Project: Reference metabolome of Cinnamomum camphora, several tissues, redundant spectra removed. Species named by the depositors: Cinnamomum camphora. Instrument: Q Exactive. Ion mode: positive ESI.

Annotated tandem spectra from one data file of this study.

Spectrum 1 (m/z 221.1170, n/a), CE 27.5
strong (>30%): 175.0752 [C11H11O2+ (C2H6O lost)] 203.1064 [C13H15O2+ (H2O lost)] 221.1169 [precursor]
medium (5-30%): 91.0546 [C7H7+] 105.0701 [C8H9+] 115.0544 [C9H7+] 117.0701 [C9H9+] 119.0857 [C9H11+] 121.0648 [C8H9O+] 128.0621 [C10H8+•] 132.0569 133.0649 [C9H9O+ (C4H8O2 lost)] 143.0854 [C11H11+ (C2H6O3 lost)] 145.0646 [C10H9O+ (C3H8O2 lost)] 146.0726 147.0803 [C10H11O+ (C3H6O2 lost)] 160.0519 160.0881 161.0598 [C10H9O2+ (C3H8O lost)] 161.0959 [C11H13O+ (C2H4O2 lost)] 162.0674 [C10H10O2+•] 175.1111 [C12H15O+ (CH2O2 lost)] 177.0909 [C11H13O2+ (C2H4O lost)] 188.0832
weak (<5%): 131.0492 [C9H7O+ (C4H10O2 lost)] 137.0597 [C8H9O2+ (C5H8O lost)] 171.0805 [C12H11O+ (CH6O2 lost)]
ID: Composition C13H17O3+; not identified further.

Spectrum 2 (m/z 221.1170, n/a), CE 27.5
strong (>30%): 175.0753 [C11H11O2+ (C2H6O lost)] 203.1065 [C13H15O2+ (H2O lost)]
medium (5-30%): 67.0550 [C5H7+] 81.0705 [C6H9+] 91.0546 [C7H7+] 93.0704 [C7H9+] 95.0860 [C7H11+] 105.0703 [C8H9+] 107.0859 [C8H11+] 109.1015 [C8H13+] 115.0544 [C9H7+] 117.0700 [C9H9+] 119.0857 [C9H11+] 133.1012 [C10H13+ (C3H4O3 lost)] 145.0646 [C10H9O+ (C3H8O2 lost)] 146.0724 147.1165 [C11H15+ (C2H2O3 lost)] 161.0959 [C11H13O+ (C2H4O2 lost)] 162.0674 175.1110 [C12H15O+ (CH2O2 lost)] 203.1795 221.1165 [precursor]
weak (<5%): 132.0568 147.0803 [C10H11O+ (C3H6O2 lost)] 160.0520 161.0598 [C10H9O2+ (C3H8O lost)]
ID: Composition C13H17O3+; not identified further.

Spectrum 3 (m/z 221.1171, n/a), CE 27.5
strong (>30%): 151.0753 [C9H11O2+ (C4H6O lost)] 188.0831 [C12H12O2+•] 203.1065 [C13H15O2+ (H2O lost)] 221.1173 [precursor]
medium (5-30%): 69.0707 [C5H9+] 81.0705 [C6H9+] 91.0547 [C7H7+] 93.0704 [C7H9+] 95.0860 [C7H11+] 105.0704 [C8H9+] 107.0859 [C8H11+] 109.1014 [C8H13+] 111.1170 136.0517 [C8H8O2+•] 138.0674 145.0649 [C10H9O+ (C3H8O2 lost)] 147.1170 [C11H15+ (C2H2O3 lost)] 162.0676 164.0834 [C10H12O2+•] 165.0908 [C10H13O2+ (C3H4O lost)] 172.0881 [C12H12O+•] 173.0600 [C11H9O2+ (C2H8O lost)] 175.0756 [C11H11O2+ (C2H6O lost)] 177.0913 [C11H13O2+ (C2H4O lost)] 179.1068 [C11H15O2+ (C2H2O lost)] 190.0988 193.1227 [C12H17O2+ (CO lost)] 203.1794
ID: Composition C13H17O3+; not identified further.

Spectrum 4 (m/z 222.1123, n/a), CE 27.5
strong (>30%): 103.0546 [C8H7+] 131.0492 [C9H7O+ (C3H9NO2 lost)] 163.0754 [C10H11O2+ (C2H5NO lost)] 222.1124 [precursor]
medium (5-30%): 137.0598 [C8H9O2+ (C4H7NO lost)] 176.0703 [C10H10NO2+ (C2H6O lost)] 180.1019 [C10H14NO2+ (C2H2O lost)] 189.0779 190.0863 [C11H12NO2+ (CH4O lost)] 207.0893
weak (<5%): 60.0451 [C2H6NO+] 161.0836
ID: Composition C12H16NO3+; not identified further.
Ranked candidates for C12H15NO3 [M+H]+: N-[3-(4-hydroxy-3-methoxyphenyl)prop-2-enyl]acetamide, COc1cc(C=CCNC(C)=O)ccc1O 0.28; none of these 0.72

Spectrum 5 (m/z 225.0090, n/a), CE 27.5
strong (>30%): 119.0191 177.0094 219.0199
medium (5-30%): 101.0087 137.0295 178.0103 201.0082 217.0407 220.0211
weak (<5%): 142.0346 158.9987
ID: Unknown.

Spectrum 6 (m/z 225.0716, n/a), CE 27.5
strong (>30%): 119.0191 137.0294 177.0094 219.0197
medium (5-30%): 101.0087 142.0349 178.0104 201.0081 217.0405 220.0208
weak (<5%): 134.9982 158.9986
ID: No annotation.

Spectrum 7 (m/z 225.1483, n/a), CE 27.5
strong (>30%): 121.1014 [C9H13+] 149.0960 [C10H13O+ (C3H8O2 lost)]
medium (5-30%): 67.0549 [C5H7+] 71.0499 [C4H7O+] 79.0549 [C6H7+] 81.0704 [C6H9+] 91.0546 [C7H7+] 93.0703 [C7H9+] 105.0703 [C8H9+] 107.0858 [C8H11+] 109.0651 [C7H9O+] 109.1015 [C8H13+] 119.0857 [C9H11+] 133.1010 [C10H13+ (C3H8O3 lost)] 137.0960 [C9H13O+ (C4H8O2 lost)] 147.1168 [C11H15+ (C2H6O3 lost)] 161.1323 [C12H17+ (CH2O2 + H2O lost)] 171.1173 [C13H15+ (3 H2O lost)] 189.1273 [C13H17O+ (2 H2O lost)] 207.1375 [C13H19O2+ (H2O lost)]
weak (<5%): 123.0807 [C8H11O+] 135.1170 [C10H15+ (C3H6O3 lost)] 147.0805 [C10H11O+ (C3H10O2 lost)] 165.1276 [C11H17O+ (C2H4O2 lost)] 174.1042
ID: Likely formula C13H20O3 ([M+H]+, ion C13H21O3+).

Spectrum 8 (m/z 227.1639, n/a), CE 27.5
strong (>30%): 71.0499 [C4H7O+] 95.0496 [C6H7O+] 99.0445 [C5H7O2+] 99.0809 [C6H11O+] 133.1012 [C10H13+ (C3H10O3 lost)] 153.0910 [C9H13O2+ (C4H10O lost)] 227.1638 [precursor]
medium (5-30%): 69.0707 [C5H9+] 81.0705 [C6H9+] 85.0654 [C5H9O+] 93.0703 [C7H9+] 95.0860 [C7H11+] 97.0654 [C6H9O+] 105.0701 [C8H9+] 107.0859 [C8H11+] 109.0652 [C7H9O+] 109.1016 [C8H13+] 119.0857 [C9H11+] 121.1015 [C9H13+] 123.1170 [C9H15+] 125.0962 [C8H13O+] 127.0754 [C7H11O2+] 139.1117 [C9H15O+ (C4H8O2 lost)] 167.0701 171.1016 [C9H15O3+ (C4H8 lost)] 173.1326 [C13H17+ (3 H2O lost)] 191.1429 [C13H19O+ (2 H2O lost)] 209.1534 [C13H21O2+ (H2O lost)]
ID: Likely formula C13H22O3 ([M+H]+, ion C13H23O3+).

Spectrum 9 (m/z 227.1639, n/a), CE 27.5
strong (>30%): 81.0704 [C6H9+] 93.0705 [C7H9+] 95.0496 [C6H7O+] 107.0858 [C8H11+] 121.1013 [C9H13+] 125.0962 [C8H13O+] 165.1275 [C11H17O+ (C2H6O2 lost)] 183.1379 [C11H19O2+ (C2H4O lost)] 227.1636 [precursor]
medium (5-30%): 55.0551 [C4H7+] 69.0343 [C4H5O+] 69.0706 [C5H9+] 71.0499 [C4H7O+] 83.0498 [C5H7O+] 95.0860 [C7H11+] 99.0808 [C6H11O+] 100.1127 109.0651 [C7H9O+] 109.1015 [C8H13+] 123.1170 [C9H15+] 127.0754 [C7H11O2+] 133.1012 [C10H13+ (C3H10O3 lost)] 140.0467 153.0910 [C9H13O2+ (C4H10O lost)] 155.0703 [C8H11O3+ (C5H12 lost)] 167.0704 181.0494 209.1532 [C13H21O2+ (H2O lost)]
ID: Composition C13H23O3+; not identified further.

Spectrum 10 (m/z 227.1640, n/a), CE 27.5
strong (>30%): 55.0551 [C4H7+] 69.0707 [C5H9+] 71.0499 [C4H7O+] 81.0705 [C6H9+] 93.0704 [C7H9+] 95.0497 [C6H7O+] 95.0860 [C7H11+] 99.0445 [C5H7O2+] 100.1125 107.0858 [C8H11+] 121.1013 [C9H13+] 123.1170 [C9H15+] 133.1012 [C10H13+ (C3H10O3 lost)] 209.1528 [C13H21O2+ (H2O lost)] 227.1633 [precursor]
medium (5-30%): 67.0550 [C5H7+] 79.0549 [C6H7+] 83.0861 [C6H11+] 85.0654 [C5H9O+] 97.0653 [C6H9O+] 99.0808 [C6H11O+] 105.0702 [C8H9+] 109.1016 [C8H13+] 135.1167 [C10H15+ (C3H8O3 lost)] 149.1326 [C11H17+ (C2H6O3 lost)] 153.0910 [C9H13O2+ (C4H10O lost)] 173.1326 [C13H17+ (3 H2O lost)] 191.1430 [C13H19O+ (2 H2O lost)]
ID: Likely formula C13H22O3 ([M+H]+, ion C13H23O3+).

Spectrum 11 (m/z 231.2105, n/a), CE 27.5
strong (>30%): 81.0705 [C6H9+] 95.0860 [C7H11+] 109.1015 [C8H13+] 119.0857 [C9H11+] 175.1481 [C13H19+ (C4H8 lost)] 231.2105 [precursor]
medium (5-30%): 55.0550 [C4H7+] 67.0550 [C5H7+] 69.0706 [C5H9+] 79.0548 [C6H7+] 83.0861 [C6H11+] 91.0546 [C7H7+] 93.0703 [C7H9+] 105.0703 [C8H9+] 107.0857 [C8H11+] 121.1013 [C9H13+] 123.1169 [C9H15+] 133.1012 [C10H13+ (C7H14 lost)] 135.1165 [C10H15+ (C7H12 lost)] 137.1324 [C10H17+ (C7H10 lost)] 147.1166 [C11H15+ (C6H12 lost)] 149.1325 [C11H17+ (C6H10 lost)] 161.1325 [C12H17+ (C5H10 lost)]
weak (<5%): 117.0700 [C9H9+] 129.0702 159.1167 [C12H15+ (C5H12 lost)] 189.0909 189.1639 [C14H21+ (C3H6 lost)]
ID: Composition C17H27+; not identified further.

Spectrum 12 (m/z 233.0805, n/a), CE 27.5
strong (>30%): 159.0804 [C11H11O+ (C2H2O3 lost)] 187.0752 [C12H11O2+ (CH2O2 lost)] 215.0701 [C13H11O3+ (H2O lost)] 233.0806 [precursor]
medium (5-30%): 91.0547 [C7H7+] 116.0624 [C9H8+•] 128.0621 129.0699 [C10H9+] 144.0570 [C10H8O+•]
weak (<5%): 147.0802 [C10H11O+ (C3H2O3 lost)] 188.0816
ID: Composition C13H13O4+; not identified further.

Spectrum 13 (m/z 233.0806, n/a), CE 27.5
strong (>30%): 159.0804 [C11H11O+ (C2H2O3 lost)] 187.0753 [C12H11O2+ (CH2O2 lost)] 215.0700 [C13H11O3+ (H2O lost)] 233.0807 [precursor]
medium (5-30%): 91.0548 [C7H7+] 116.0623 128.0620 129.0700 [C10H9+] 144.0569 [C10H8O+•]
weak (<5%): 188.0813
ID: Composition C13H13O4+; not identified further.

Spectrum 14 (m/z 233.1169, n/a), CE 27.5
strong (>30%): 174.1038 [C12H14O+•] 176.0831 [C11H12O2+•] 188.0831 [C12H12O2+•] 189.0909 [C12H13O2+ (C2H4O lost)] 203.1065 [C13H15O2+ (CH2O lost)] 205.1221 [C13H17O2+ (CO lost)]
medium (5-30%): 91.0547 [C7H7+] 105.0702 [C8H9+] 121.0648 [C8H9O+] 128.0621 129.0700 [C10H9+] 144.0571 145.0647 [C10H9O+ (C4H8O2 lost)] 145.1009 [C11H13+ (C3H4O3 lost)] 157.0649 [C11H9O+ (C3H8O2 lost)] 158.0726 [C11H10O+•] 159.0442 [C10H7O2+ (C4H10O lost)] 159.0804 [C11H11O+ (C3H6O2 lost)] 161.0596 [C10H9O2+ (C4H8O lost)] 172.0882 [C12H12O+•] 173.0597 [C11H9O2+ (C3H8O lost)] 173.0957 [C12H13O+ (C2H4O2 lost)] 174.0676 [C11H10O2+•] 175.0751 [C11H11O2+ (C3H6O lost)] 190.0987 191.1068 [C12H15O2+ (C2H2O lost)] 233.1170 [precursor]
weak (<5%): 115.0541 [C9H7+]
ID: Composition C14H17O3+; not identified further.

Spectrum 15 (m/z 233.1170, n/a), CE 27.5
strong (>30%): 172.0882 [C12H12O+•] 176.0831 [C11H12O2+•] 188.0830 [C12H12O2+•] 189.0909 [C12H13O2+ (C2H4O lost)] 203.1065 [C13H15O2+ (CH2O lost)] 205.1222 [C13H17O2+ (CO lost)]
medium (5-30%): 105.0701 [C8H9+] 128.0621 129.0699 [C10H9+] 143.0854 [C11H11+ (C3H6O3 lost)] 144.0569 145.0647 [C10H9O+ (C4H8O2 lost)] 157.0647 [C11H9O+ (C3H8O2 lost)] 158.0726 [C11H10O+•] 159.0441 [C10H7O2+ (C4H10O lost)] 159.0803 [C11H11O+ (C3H6O2 lost)] 161.0594 [C10H9O2+ (C4H8O lost)] 173.0597 [C11H9O2+ (C3H8O lost)] 173.0962 [C12H13O+ (C2H4O2 lost)] 174.0675 [C11H10O2+•] 174.1039 [C12H14O+•] 175.0753 [C11H11O2+ (C3H6O lost)] 190.0986 191.1066 [C12H15O2+ (C2H2O lost)] 233.1170 [precursor]
weak (<5%): 131.0857 [C10H11+] 145.1010 [C11H13+ (C3H4O3 lost)] 177.0911 [C11H13O2+ (C3H4O lost)]
ID: Composition C14H17O3+; not identified further.

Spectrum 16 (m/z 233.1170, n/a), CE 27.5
strong (>30%): 172.0881 [C12H12O+•] 174.1038 [C12H14O+•] 176.0831 [C11H12O2+•] 188.0831 [C12H12O2+•] 203.1065 [C13H15O2+ (CH2O lost)] 205.1222 [C13H17O2+ (CO lost)] 233.1168 [precursor]
medium (5-30%): 121.0650 [C8H9O+] 128.0622 129.0697 [C10H9+] 131.0853 [C10H11+] 145.0646 [C10H9O+ (C4H8O2 lost)] 145.1008 [C11H13+ (C3H4O3 lost)] 157.0650 [C11H9O+ (C3H8O2 lost)] 158.0724 [C11H10O+•] 159.0441 [C10H7O2+ (C4H10O lost)] 159.0804 [C11H11O+ (C3H6O2 lost)] 161.0600 [C10H9O2+ (C4H8O lost)] 173.0596 [C11H9O2+ (C3H8O lost)] 173.0961 [C12H13O+ (C2H4O2 lost)] 174.0678 [C11H10O2+•] 175.0757 [C11H11O2+ (C3H6O lost)] 189.0909 [C12H13O2+ (C2H4O lost)] 190.0988 191.1061 [C12H15O2+ (C2H2O lost)]
weak (<5%): 105.0701 [C8H9+] 144.0567 177.0904 [C11H13O2+ (C3H4O lost)]
ID: Composition C14H17O3+; not identified further.

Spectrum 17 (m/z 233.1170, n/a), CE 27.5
strong (>30%): 172.0882 [C12H12O+•] 176.0832 [C11H12O2+•] 188.0831 [C12H12O2+•] 203.1065 [C13H15O2+ (CH2O lost)] 205.1222 [C13H17O2+ (CO lost)]
medium (5-30%): 91.0547 [C7H7+] 105.0704 [C8H9+] 107.0859 [C8H11+] 115.0544 [C9H7+] 117.0701 [C9H9+] 128.0620 129.0698 [C10H9+] 143.0857 [C11H11+ (C3H6O3 lost)] 145.0647 [C10H9O+ (C4H8O2 lost)] 145.1010 [C11H13+ (C3H4O3 lost)] 157.0648 [C11H9O+ (C3H8O2 lost)] 158.0725 [C11H10O+•] 159.0804 [C11H11O+ (C3H6O2 lost)] 161.0597 [C10H9O2+ (C4H8O lost)] 173.0597 [C11H9O2+ (C3H8O lost)] 173.0955 [C12H13O+ (C2H4O2 lost)] 174.0676 [C11H10O2+•] 174.1039 [C12H14O+•] 175.0752 [C11H11O2+ (C3H6O lost)] 189.0909 [C12H13O2+ (C2H4O lost)] 190.0988 191.1066 [C12H15O2+ (C2H2O lost)] 233.1170 [precursor]
ID: Composition C14H17O3+; not identified further.

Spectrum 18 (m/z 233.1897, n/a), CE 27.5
strong (>30%): 79.0548 [C6H7+] 81.0705 [C6H9+] 91.0547 [C7H7+] 93.0703 [C7H9+] 95.0860 [C7H11+] 105.0702 [C8H9+] 117.0700 [C9H9+] 119.0857 [C9H11+] 131.0855 [C10H11+] 133.1012 [C10H13+] 145.1011 [C11H13+ (C5H12O lost)] 159.1168 [C12H15+ (C4H10O lost)] 173.1323 [C13H17+ (C3H8O lost)] 215.1793 [C16H23+ (H2O lost)] 233.1898 [precursor]
medium (5-30%): 67.0549 [C5H7+] 107.0858 [C8H11+] 121.1013 [C9H13+] 135.1167 [C10H15+ (C6H10O lost)] 145.0648 147.1167 [C11H15+ (C5H10O lost)] 173.0962 176.0830 187.1113 187.1478 [C14H19+ (C2H6O lost)] 189.1636 [C14H21+ (C2H4O lost)] 215.1075 215.1464
ID: Composition C16H25O+; not identified further.

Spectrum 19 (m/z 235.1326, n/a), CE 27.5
strong (>30%): 151.0752 [C9H11O2+ (C5H8O lost)] 235.1326 [precursor]
medium (5-30%): 57.0707 [C4H9+] 160.0882 165.0911 [C10H13O2+ (C4H6O lost)] 176.0831 [C11H12O2+•] 179.1063 [C11H15O2+ (C3H4O lost)] 186.1036 191.1064 [C12H15O2+ (C2H4O lost)] 202.0987 [C13H14O2+•] 217.1221 [C14H17O2+ (H2O lost)]
weak (<5%): 107.0496 [C7H7O+] 161.0597 [C10H9O2+ (C4H10O lost)] 187.0752 [C12H11O2+ (C2H8O lost)]
ID: Composition C14H19O3+; not identified further.

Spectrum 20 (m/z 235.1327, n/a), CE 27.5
strong (>30%): 143.0855 [C11H11+ (C3H8O3 lost)] 203.1065 [C13H15O2+ (CH4O lost)] 235.1326 [precursor]
medium (5-30%): 57.0707 [C4H9+] 81.0705 [C6H9+] 91.0547 [C7H7+] 93.0704 [C7H9+] 95.0861 [C7H11+] 105.0702 [C8H9+] 107.0859 [C8H11+] 117.0702 [C9H9+] 119.0858 [C9H11+] 128.0621 [C10H8+•] 133.0648 [C9H9O+] 133.1011 [C10H13+] 145.0646 [C10H9O+ (C4H10O2 lost)] 147.0806 [C10H11O+ (C4H8O2 lost)] 147.1167 [C11H15+ (C3H4O3 lost)] 160.0883 [C11H12O+•] 161.0596 [C10H9O2+ (C4H10O lost)] 171.0804 [C12H11O+ (C2H8O2 lost)] 173.0594 [C11H9O2+ (C3H10O lost)] 175.0756 [C11H11O2+ (C3H8O lost)] 175.1118 [C12H15O+ (C2H4O2 lost)] 179.1066 [C11H15O2+ (C3H4O lost)] 188.0830 [C12H12O2+•] 189.0907 [C12H13O2+ (C2H6O lost)] 217.1227 [C14H17O2+ (H2O lost)]
ID: Composition C14H19O3+; not identified further.

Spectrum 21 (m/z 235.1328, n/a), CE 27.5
strong (>30%): 151.0753 [C9H11O2+ (C5H8O lost)] 235.1327 [precursor]
medium (5-30%): 57.0707 [C4H9+] 67.0549 [C5H7+] 81.0706 [C6H9+] 91.0545 [C7H7+] 93.0704 [C7H9+] 95.0861 [C7H11+] 105.0702 [C8H9+] 107.0858 [C8H11+] 109.1014 [C8H13+] 119.0858 [C9H11+] 133.1011 [C10H13+] 160.0884 165.0912 [C10H13O2+ (C4H6O lost)] 176.0830 [C11H12O2+•] 179.1064 [C11H15O2+ (C3H4O lost)] 186.1038 189.0909 [C12H13O2+ (C2H6O lost)] 191.1064 [C12H15O2+ (C2H4O lost)] 202.0989 [C13H14O2+•] 217.1223 [C14H17O2+ (H2O lost)]
weak (<5%): 69.0707 [C5H9+] 79.0548 [C6H7+] 121.1014 [C9H13+] 161.0592 [C10H9O2+ (C4H10O lost)] 175.1480 187.0754 [C12H11O2+ (C2H8O lost)]
ID: Composition C14H19O3+; not identified further.

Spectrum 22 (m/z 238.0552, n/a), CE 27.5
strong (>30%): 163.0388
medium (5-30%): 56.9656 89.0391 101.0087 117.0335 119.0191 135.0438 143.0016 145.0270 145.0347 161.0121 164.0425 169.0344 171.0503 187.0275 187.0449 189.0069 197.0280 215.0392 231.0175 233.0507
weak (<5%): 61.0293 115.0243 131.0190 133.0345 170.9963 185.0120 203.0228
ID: Not annotated.
